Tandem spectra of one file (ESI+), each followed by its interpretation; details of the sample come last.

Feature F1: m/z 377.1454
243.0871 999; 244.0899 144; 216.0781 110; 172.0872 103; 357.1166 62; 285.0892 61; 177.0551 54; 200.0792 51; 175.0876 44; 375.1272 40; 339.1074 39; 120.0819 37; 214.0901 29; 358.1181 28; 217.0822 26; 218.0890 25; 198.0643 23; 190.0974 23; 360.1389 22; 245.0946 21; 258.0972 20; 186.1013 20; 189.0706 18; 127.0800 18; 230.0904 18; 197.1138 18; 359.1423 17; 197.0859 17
Assigned ions: 285.0892 C15H13N2O4+, 216.0781 C11H10N3O2+, 172.0872 C10H10N3+. C17H20N4O6, seen as [M+H]+; assigned to Riboflavin, Cc1cc2nc3c(=O)[nH]c(=O)nc-3n(CC(O)C(O)C(O)CO)c2cc1C. Class: Pteridines and derivatives. Estimated probability 0.90. It comes off at 169 s.
Structure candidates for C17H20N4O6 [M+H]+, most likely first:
  90% Riboflavin, Cc1cc2nc3c(=O)[nH]c(=O)nc-3n(CC(O)C(O)C(O)CO)c2cc1C
  10% none of these

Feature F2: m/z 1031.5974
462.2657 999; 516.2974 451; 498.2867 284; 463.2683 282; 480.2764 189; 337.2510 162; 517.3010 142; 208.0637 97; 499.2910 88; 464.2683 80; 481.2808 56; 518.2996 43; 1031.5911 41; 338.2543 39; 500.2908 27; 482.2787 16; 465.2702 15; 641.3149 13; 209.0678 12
Composition C52H91N2O14S2+; not identified further. Estimated probability 1.00. It comes off at 257 s.
Structure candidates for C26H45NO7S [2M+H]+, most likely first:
  30% Taurocholic acid, CC(CCC(=O)NCCS(=O)(=O)O)C1CCC2C3C(O)CC4CC(O)CCC4(C)C3CC(O)C12C
  3% CC1CC(O)CC2CC(O)C3C(CC(O)C4(C)C(C(C)CCC(=O)NCCS(=O)(=O)O)CCC34)C12
  67% none of these

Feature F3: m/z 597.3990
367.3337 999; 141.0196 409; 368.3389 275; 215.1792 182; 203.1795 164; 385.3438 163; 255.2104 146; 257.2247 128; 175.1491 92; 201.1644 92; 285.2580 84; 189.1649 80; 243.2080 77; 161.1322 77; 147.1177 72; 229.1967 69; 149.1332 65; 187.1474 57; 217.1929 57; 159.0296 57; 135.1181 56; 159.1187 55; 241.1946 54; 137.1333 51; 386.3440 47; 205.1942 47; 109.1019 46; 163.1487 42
Likely formula C33H56O9 ([M+H]+, ion C33H57O9+). Estimated probability 0.97. It comes off at 329 s.

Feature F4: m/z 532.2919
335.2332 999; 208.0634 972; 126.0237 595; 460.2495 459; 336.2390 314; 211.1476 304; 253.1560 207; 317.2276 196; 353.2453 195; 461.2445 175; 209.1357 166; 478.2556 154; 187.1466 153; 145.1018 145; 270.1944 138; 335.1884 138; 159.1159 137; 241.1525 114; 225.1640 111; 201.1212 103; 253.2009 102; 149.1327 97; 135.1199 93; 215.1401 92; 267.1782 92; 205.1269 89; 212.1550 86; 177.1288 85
Likely formula C26H45NO8S ([M+H]+, ion C26H46NO8S+). Class: Steroids and steroid derivatives. Estimated probability 0.92. It comes off at 206 s.

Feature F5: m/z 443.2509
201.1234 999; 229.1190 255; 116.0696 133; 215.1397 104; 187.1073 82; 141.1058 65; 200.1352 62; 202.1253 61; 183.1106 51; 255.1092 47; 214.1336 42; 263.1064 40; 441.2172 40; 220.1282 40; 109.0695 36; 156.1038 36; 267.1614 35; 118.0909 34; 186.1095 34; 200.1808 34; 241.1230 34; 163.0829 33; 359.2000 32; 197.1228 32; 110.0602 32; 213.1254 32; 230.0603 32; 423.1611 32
Unassigned. It comes off at 180 s.

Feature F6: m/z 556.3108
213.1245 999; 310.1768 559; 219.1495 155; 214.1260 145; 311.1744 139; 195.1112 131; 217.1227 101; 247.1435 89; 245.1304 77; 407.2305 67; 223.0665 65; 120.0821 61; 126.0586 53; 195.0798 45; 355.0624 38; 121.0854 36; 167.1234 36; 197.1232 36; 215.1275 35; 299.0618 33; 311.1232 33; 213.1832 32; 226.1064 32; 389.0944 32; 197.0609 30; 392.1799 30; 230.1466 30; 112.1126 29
Assigned ions: 310.1768 C15H24N3O4+, 247.1435 C14H19N2O2+, 223.0665 C5H11N4O6+, 219.1495 C13H19N2O+, 217.1227 C14H17O2+, 213.1245 C10H17N2O3+. Likely formula C29H41N5O6 ([M+H]+, ion C29H42N5O6+). Class: Polypeptides. Estimated probability 0.93. It comes off at 180 s.
Structure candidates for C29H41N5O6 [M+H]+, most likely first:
  10% CC(C)C(NC(=O)C(N)Cc1ccccc1)C(=O)N1CCCC1C(=O)N1CCCC1C(=O)N1CCCC1C(=O)O (in silico)
  4% CC(C)C(N)C(=O)NC(Cc1ccccc1)C(=O)N1CCCC1C(=O)N1CCCC1C(=O)N1CCCC1C(=O)O (in silico)
  86% none of these

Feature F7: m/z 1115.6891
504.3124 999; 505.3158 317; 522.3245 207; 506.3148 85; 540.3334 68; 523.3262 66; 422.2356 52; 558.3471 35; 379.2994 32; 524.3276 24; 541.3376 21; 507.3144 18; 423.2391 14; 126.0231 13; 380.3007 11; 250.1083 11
Composition C58H103N2O14S2+; not identified further. Class: Steroids and steroid derivatives. Estimated probability 0.93. It comes off at 261 s.
Structure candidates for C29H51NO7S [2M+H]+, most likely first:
  30% CC(CCCC(C)C1CCC2C3C(O)CC4CC(O)CCC4(C)C3CC(O)C12C)C(=O)NCCS(=O)(=O)O
  4% CC(CCCC(C)C1CCC2C3C(O)CC4CC(O)CC(O)C4(C)C3CCC12C)C(=O)NCCS(=O)(=O)O
  66% none of these

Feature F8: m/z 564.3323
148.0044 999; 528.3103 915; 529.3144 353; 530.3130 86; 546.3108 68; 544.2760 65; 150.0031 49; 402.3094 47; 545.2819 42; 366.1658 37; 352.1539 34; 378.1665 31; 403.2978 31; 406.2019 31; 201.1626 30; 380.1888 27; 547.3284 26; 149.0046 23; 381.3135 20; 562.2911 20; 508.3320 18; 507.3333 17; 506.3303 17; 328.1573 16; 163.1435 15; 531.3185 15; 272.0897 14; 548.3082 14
Likely formula C29H51NO6S ([M+Na]+, ion C29H51NNaO6S+). Class: Steroids and steroid derivatives. Estimated probability 0.98. It comes off at 307 s.
Structure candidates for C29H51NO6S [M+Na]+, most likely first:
  30% 3alpha,7alpha-dihydroxy-5beta-cholestan-26-oyl taurine, CC(CCCC(C)C1CCC2C3C(O)CC4CC(O)CCC4(C)C3CCC12C)C(=O)NCCS(=O)(=O)O
  3% CC(CCCCCC(=O)NCCS(=O)(=O)O)C1CCC2C3CCC4CC(O)CCC4(C)C3CC(O)C12C (in silico)
  67% none of these

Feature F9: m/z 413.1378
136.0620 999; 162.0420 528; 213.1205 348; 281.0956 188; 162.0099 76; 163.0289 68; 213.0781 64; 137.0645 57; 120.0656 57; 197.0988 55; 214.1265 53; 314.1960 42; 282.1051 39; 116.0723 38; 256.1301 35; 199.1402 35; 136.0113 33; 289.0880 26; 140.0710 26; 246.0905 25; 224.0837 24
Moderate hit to N6-Threonylcarbamoyladenosine, CC(O)C(NC(=O)Nc1ncnc2c1ncn2C1OC(CO)C(O)C1O)C(=O)O; C15H20N6O8 as [M+H]+. The formula is firmer than the structure. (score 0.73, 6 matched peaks). It comes off at 140 s.

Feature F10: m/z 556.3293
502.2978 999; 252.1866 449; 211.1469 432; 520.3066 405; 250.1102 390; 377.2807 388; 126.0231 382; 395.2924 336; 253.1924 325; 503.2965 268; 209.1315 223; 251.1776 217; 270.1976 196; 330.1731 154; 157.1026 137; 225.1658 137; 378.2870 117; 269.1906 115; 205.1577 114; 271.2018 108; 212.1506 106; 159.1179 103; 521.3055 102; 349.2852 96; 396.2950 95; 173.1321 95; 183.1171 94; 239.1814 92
Fragment formulas: 520.3066 C29H46NO5S+, 502.2978 C29H44NO4S+, 211.1469 C16H19+. Composition C29H50NO7S+; not identified further. Estimated probability 1.00. It comes off at 241 s.

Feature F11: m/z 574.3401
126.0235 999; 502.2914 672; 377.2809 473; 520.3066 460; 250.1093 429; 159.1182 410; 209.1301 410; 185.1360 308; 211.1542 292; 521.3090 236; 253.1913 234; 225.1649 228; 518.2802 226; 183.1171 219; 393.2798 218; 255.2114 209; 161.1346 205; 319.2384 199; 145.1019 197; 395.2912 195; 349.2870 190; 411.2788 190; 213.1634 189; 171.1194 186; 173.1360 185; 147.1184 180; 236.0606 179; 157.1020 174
Likely formula C29H51NO8S ([M+H]+, ion C29H52NO8S+). Estimated probability 0.94. It comes off at 244 s.

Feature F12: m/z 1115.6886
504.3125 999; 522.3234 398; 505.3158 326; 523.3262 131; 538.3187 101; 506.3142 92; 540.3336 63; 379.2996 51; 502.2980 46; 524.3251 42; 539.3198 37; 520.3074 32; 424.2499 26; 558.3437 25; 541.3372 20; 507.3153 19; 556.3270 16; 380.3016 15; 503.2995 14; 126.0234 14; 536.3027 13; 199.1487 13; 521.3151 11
Composition C58H103N2O14S2+; not identified further. Class: Steroids and steroid derivatives. Estimated probability 0.93. It comes off at 267 s.
Structure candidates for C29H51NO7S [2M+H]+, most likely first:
  30% CC(CCCC(C)C1CCC2C3C(O)CC4CC(O)CCC4(C)C3CC(O)C12C)C(=O)NCCS(=O)(=O)O
  4% CC(CCCC(C)C1CCC2C3C(O)CC4CC(O)CC(O)C4(C)C3CCC12C)C(=O)NCCS(=O)(=O)O
  66% none of these

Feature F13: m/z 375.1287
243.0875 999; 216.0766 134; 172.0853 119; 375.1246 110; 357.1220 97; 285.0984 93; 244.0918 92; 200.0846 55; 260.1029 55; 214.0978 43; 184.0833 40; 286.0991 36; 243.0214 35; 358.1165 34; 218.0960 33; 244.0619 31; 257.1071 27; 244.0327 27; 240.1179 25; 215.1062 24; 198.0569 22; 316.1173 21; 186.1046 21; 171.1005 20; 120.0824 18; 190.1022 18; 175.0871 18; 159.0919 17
Fragments: 357.1220 C17H17N4O5+, 285.0984 C14H13N4O3+, 260.1029 C13H14N3O3+, 216.0766 C11H10N3O2+. Likely formula C17H18N4O6 ([M+H]+, ion C17H19N4O6+). Class: Pteridines and derivatives. Estimated probability 0.94. It comes off at 171 s.
Structure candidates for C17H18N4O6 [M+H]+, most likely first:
  27% Cc1cc2nc3c(=O)[nH]c(=O)nc-3n(CC(O)C(O)C(=O)CO)c2cc1C
  6% Cc1cc2nc3c(=O)[nH]c(=O)nc-3n(CC3OC(O)C(O)C3O)c2cc1C
  67% none of these

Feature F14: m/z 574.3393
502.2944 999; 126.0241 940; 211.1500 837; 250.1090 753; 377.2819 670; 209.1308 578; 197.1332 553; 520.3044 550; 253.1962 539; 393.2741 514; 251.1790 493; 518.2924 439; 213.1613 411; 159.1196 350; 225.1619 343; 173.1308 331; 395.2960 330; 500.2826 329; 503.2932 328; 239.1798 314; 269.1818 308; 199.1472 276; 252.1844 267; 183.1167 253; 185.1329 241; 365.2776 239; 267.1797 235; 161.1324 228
Assigned ions: 377.2819 C27H37O+, 209.1308 C16H17+, 197.1332 C15H17+. Likely formula C29H51NO8S ([M+H]+, ion C29H52NO8S+). Class: Steroids and steroid derivatives. Estimated probability 0.93. It comes off at 253 s.

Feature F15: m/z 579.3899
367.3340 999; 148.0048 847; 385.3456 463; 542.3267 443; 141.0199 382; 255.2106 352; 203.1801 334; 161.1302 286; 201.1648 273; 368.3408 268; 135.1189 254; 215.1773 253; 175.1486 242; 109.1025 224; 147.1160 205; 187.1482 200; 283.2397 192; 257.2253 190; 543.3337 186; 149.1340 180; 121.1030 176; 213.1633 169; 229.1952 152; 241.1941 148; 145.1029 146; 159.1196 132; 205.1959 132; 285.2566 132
Composition C33H55O8+; not identified further. Class: Steroids and steroid derivatives. Estimated probability 0.91. It comes off at 340 s.

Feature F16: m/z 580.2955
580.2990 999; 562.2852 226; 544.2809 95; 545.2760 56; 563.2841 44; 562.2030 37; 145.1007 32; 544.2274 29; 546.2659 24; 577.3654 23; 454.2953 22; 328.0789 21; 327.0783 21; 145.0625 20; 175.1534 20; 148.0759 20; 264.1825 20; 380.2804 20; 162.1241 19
Ion C30H40FN7O2P+; neutral C30H39FN7O2P, RDBE 15; structure open. It comes off at 303 s.

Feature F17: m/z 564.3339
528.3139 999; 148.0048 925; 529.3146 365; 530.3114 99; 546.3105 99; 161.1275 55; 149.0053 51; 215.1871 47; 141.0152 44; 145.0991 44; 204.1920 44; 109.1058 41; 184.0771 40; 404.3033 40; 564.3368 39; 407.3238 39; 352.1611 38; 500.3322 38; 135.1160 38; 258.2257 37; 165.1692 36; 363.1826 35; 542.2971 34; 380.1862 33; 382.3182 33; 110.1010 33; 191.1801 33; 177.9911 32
Likely formula C29H51NO6S ([M+Na]+, ion C29H51NNaO6S+). Class: Steroids and steroid derivatives. Estimated probability 0.93. It comes off at 365 s.
Structure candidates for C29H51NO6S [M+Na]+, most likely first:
  30% 3alpha,7alpha-dihydroxy-5beta-cholestan-26-oyl taurine, CC(CCCC(C)C1CCC2C3C(O)CC4CC(O)CCC4(C)C3CCC12C)C(=O)NCCS(=O)(=O)O
  3% CC(CCCCCC(=O)NCCS(=O)(=O)O)C1CCC2C3CCC4CC(O)CCC4(C)C3CC(O)C12C (in silico)
  67% none of these

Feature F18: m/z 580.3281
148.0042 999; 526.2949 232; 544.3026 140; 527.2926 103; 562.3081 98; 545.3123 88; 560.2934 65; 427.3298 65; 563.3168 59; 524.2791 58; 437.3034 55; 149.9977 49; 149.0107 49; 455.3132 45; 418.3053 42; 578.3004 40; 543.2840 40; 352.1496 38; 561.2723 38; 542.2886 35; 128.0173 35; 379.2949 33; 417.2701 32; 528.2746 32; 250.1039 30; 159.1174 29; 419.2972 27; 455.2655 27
Likely formula C29H51NO7S ([M+Na]+, ion C29H51NNaO7S+). Class: Steroids and steroid derivatives. Estimated probability 0.96. It comes off at 264 s.
Structure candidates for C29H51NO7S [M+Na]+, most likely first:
  7% CC(CCCC(C)C1CCC2C3C(O)CC4CC(O)CC(O)C4(C)C3CCC12C)C(=O)NCCS(=O)(=O)O
  6% CC(CCCC(C)C1CCC2C3C(O)CC4CC(O)CCC4(C)C3CC(O)C12C)C(=O)NCCS(=O)(=O)O
  87% none of these

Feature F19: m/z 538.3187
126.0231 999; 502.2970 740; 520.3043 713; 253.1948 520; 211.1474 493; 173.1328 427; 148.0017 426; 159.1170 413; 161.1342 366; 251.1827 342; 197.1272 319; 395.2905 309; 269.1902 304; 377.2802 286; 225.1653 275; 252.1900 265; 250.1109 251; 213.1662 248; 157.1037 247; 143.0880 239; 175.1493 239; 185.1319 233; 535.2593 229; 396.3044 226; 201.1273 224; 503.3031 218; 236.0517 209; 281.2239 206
Fragments: 502.2970 C29H44NO4S+, 253.1948 C19H25+, 211.1474 C16H19+, 173.1328 C13H17+, 159.1170 C12H15+, 126.0231 C2H8NO3S+. Composition C29H48NO6S+; not identified further. Class: Steroids and steroid derivatives. Estimated probability 0.97. It comes off at 243 s.

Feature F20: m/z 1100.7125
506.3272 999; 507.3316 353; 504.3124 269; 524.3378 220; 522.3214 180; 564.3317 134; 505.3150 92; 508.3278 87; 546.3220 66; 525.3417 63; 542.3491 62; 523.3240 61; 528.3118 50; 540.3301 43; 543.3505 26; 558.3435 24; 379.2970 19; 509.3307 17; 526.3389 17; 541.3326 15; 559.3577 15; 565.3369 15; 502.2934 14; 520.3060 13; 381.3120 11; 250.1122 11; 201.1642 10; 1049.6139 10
Likely formula C29H51NO6S ([2M+NH4]+, ion C58H106N3O12S2+). Class: Steroids and steroid derivatives. This ion alone may not settle the call. Estimated probability 0.92. It comes off at 283 s.

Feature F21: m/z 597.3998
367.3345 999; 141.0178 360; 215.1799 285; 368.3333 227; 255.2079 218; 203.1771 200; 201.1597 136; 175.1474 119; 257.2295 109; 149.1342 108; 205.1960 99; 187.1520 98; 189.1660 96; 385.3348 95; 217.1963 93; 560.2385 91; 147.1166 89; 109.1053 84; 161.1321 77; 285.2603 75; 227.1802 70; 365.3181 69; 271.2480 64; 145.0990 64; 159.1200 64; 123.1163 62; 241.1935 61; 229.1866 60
Likely formula C33H56O9 ([M+H]+, ion C33H57O9+). Class: Steroids and steroid derivatives. Estimated probability 0.93. It comes off at 330 s.

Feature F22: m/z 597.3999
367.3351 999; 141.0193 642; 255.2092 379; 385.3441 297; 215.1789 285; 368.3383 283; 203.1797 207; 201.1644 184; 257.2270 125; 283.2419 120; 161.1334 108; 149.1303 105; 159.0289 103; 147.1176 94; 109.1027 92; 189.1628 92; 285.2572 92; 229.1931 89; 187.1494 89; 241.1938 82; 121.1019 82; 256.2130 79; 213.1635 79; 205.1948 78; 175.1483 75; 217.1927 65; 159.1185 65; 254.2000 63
Likely formula C33H56O9 ([M+H]+, ion C33H57O9+). Class: Steroids and steroid derivatives. Estimated probability 0.96. It comes off at 345 s.

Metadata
Source given for the study: animalia
Instrument: maXis
Preparation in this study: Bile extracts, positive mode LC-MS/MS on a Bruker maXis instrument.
Material: bile
Method: positive mode LC-MS/MS, maXis
Dataset: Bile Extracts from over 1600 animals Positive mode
